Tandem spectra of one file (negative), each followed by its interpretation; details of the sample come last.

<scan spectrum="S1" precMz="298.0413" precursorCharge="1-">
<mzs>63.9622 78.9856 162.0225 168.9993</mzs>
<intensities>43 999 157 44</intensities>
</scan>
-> Ion C9H16NO6S2-, likely [M-H]- of C9H17NO6S2; structure open. Likely class: Carboxylic acids and derivatives. RT 113 s. Energy setting: 35.
Chance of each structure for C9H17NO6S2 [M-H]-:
CC(=O)NC(CSCCC(O)S(C)(=O)=O)C(=O)O (in silico): 0.13
other: 0.87
Assigned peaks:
168.9993: C4H9O3S2- loss of C5H7NO3
162.0225: C5H8NO3S- loss of C4H8O3S
78.9856: CH3O2S-

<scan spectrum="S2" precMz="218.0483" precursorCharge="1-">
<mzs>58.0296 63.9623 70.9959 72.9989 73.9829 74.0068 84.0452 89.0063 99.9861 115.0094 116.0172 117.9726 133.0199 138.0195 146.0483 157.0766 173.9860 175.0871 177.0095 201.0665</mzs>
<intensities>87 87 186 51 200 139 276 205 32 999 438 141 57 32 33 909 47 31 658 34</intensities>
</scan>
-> Ion C8H12NO4S-, likely [M-H]- of C8H13NO4S; structure open. Likely class: Carboxylic acids and derivatives. RT 113 s. Energy setting: 35.
Chance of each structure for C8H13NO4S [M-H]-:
N-acetylalliin, C=CCS(=O)CC(NC(C)=O)C(=O)O: 0.34
other: 0.66
Assigned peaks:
173.9860: C5H4NO4S- loss of C3H8
116.0172: C4H6NOS- loss of C4H6O3
89.0063: C3H5OS- loss of C5H7NO3
84.0452: C4H6NO- loss of C4H6O3S
74.0068: C2H4NS- loss of C6H8O4
70.9959: C3H3S- loss of C5H9NO4
58.0296: C2H4NO- loss of C6H8O3S

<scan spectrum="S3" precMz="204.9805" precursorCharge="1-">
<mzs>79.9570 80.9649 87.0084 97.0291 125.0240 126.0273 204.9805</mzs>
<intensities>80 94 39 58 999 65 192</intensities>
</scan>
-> Ion C6H5O6S-, likely [M-H]- of C6H6O6S; structure open. Likely class: Organic sulfuric acids and derivatives. RT 113 s. Energy setting: 35.
Chance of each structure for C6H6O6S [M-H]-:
Pyrogallol-2-O-sulfate, O=S(=O)(O)Oc1c(O)cccc1O: 0.06
4-hydroxycatechol sulfate, O=S(=O)(O)Oc1cc(O)ccc1O: 0.06
Pyrogallol-1-O-sulphate, O=S(=O)(O)Oc1cccc(O)c1O: 0.04
(3,4-dihydroxyphenyl) hydrogen sulfate, O=S(=O)(O)Oc1ccc(O)c(O)c1 (in silico): 0.04
other: 0.80
Assigned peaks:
204.9805: C6H5O6S- precursor
125.0240: C6H5O3- loss of SO3
97.0291: C5H5O2- loss of CO4S
80.9649: HO3S- loss of C6H4O3

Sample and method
Acquired on: Thermo Orbitrap Exploris 480
Run type: pooled QC
Sample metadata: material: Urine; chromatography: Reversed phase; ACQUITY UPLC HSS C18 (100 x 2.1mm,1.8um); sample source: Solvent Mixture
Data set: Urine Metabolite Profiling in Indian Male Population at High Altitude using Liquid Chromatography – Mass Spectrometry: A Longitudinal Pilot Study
